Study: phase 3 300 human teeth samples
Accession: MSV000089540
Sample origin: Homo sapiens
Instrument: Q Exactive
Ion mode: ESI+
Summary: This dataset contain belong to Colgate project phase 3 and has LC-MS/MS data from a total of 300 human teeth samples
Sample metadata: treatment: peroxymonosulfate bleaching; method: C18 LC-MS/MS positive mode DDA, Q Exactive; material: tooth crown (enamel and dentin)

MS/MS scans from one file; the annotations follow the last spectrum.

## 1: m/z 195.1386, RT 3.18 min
67.0547:121[C5H7+ loss of C7H12O2] 69.0340:134[C4H5O+ loss of C8H14O] 69.0704:177[C5H9+ loss of C7H10O2] 79.0545:75[C6H7+ loss of C6H12O2] 81.0700:125[C6H9+ loss of C6H10O2] 83.0493:112[C5H7O+ loss of C7H12O] 85.0286:100[C4H5O2+ loss of C8H14] 85.0649:90[C5H9O+ loss of C7H10O] 93.0700:102[C7H9+ loss of C5H10O2] 95.0859:574[C7H11+ loss of C5H8O2] 97.0652:387[C6H9O+ loss of C6H10O] 101.0601:118[C5H9O2+ loss of C7H10] 107.0858:100[C8H11+ loss of C4H8O2] 109.0650:120[C7H9O+ loss of C5H10O] 109.1014:426[C8H13+ loss of C4H6O2] 111.0447:90[C6H7O2+ loss of C6H12] 111.0807:180[C7H11O+ loss of C5H8O] 113.0598:91[C6H9O2+ loss of C6H10] 119.0860:304[C9H11+ loss of C3H8O2] 121.0655:104[C8H9O+ loss of C4H10O] 121.1015:249[C9H13+ loss of C3H6O2] 123.0807:573 133.1017:174[C10H13+ loss of C2H6O2] 137.0966:999[C9H13O+ loss of C3H6O] 137.1330:73[C10H17+ loss of C2H2O2] 138.1002:102 139.0758:769[C8H11O2+ loss of C4H8] 139.1123:111[C9H15O+ loss of C3H4O] 150.1360:83 151.1124:187[C10H15O+ loss of C2H4O] 161.0963:141[C11H13O+ loss of CH6O] 164.1074:88 178.1219:84 179.1062:391[C11H15O2+ loss of CH4] 180.1024:168 180.1390:82
## 2: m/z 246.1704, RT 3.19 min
57.0339:59[C3H5O+ loss of C9H19NO3] 59.0496:87[C3H7O+ loss of C9H17NO3] 81.0701:84[C6H9+ loss of C6H15NO4] 85.0651:60[C5H9O+ loss of C7H15NO3] 97.0649:62[C6H9O+ loss of C6H15NO3] 101.0599:177[C5H9O2+ loss of C7H15NO2] 107.0857:123[C8H11+ loss of C4H13NO4] 109.0650:999[C7H9O+ loss of C5H15NO3] 109.1014:64[C8H13+ loss of C4H11NO4] 111.0441:85[C6H7O2+ loss of C6H17NO2] 111.0806:82[C7H11O+ loss of C5H13NO3] 113.0600:82[C6H9O2+ loss of C6H15NO2] 115.0754:66[C6H11O2+ loss of C6H13NO2] 121.1013:79[C9H13+ loss of C3H11NO4] 123.0809:393 123.1172:112[C9H15+ loss of C3H9NO4] 124.0867:147 125.0960:77[C8H13O+ loss of C4H11NO3] 127.0757:162[C7H11O2+ loss of C5H13NO2] 131.0493:57[C9H7O+ loss of C3H17NO3] 135.0807:148[C9H11O+ loss of C3H13NO3] 137.0967:80[C9H13O+ loss of C3H11NO3] 141.0910:130[C8H13O2+ loss of C4H11NO2] 141.1279:93[C9H17O+ loss of C3H7NO3] 147.1175:196[C11H15+ loss of CH9NO4] 151.0751:49[C9H11O2+ loss of C3H13NO2] 151.1120:157[C10H15O+ loss of C2H9NO3] 165.1279:162[C11H17O+ loss of CH7NO3] 169.0864:959[C9H13O3+ loss of C3H11NO] 170.0900:109 175.1119:161[C12H15O+ loss of H9NO3] 183.1016:65[C10H15O3+ loss of C2H9NO] 183.1392:112[C11H19O2+ loss of CH5NO2] 193.1230:586[C12H17O2+ loss of 2 H2O + NH3] 194.1263:68 211.1329:180[C12H19O3+ loss of H2O + NH3]
## 3: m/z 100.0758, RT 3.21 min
55.0548:733[C4H7+ loss of CH3NO] 57.0705:600[C4H9+ loss of HNCO] 72.0811:87[C4H10N+ loss of CO] 83.0494:653[C5H7O+ loss of NH3] 83.0860:40 85.9188:33 100.0759:999[precursor]

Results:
1 (195.1386): Composition C12H19O2+; not identified further.
2 (246.1704): Composition C12H24NO4+; not identified further.
3 (100.0758): Composition C5H10NO+; not identified further.
Chance of each structure for C5H9NO [M+H]+: 2-methylbut-2-enamide, CC=C(C)C(N)=O (10%) | not listed (90%)
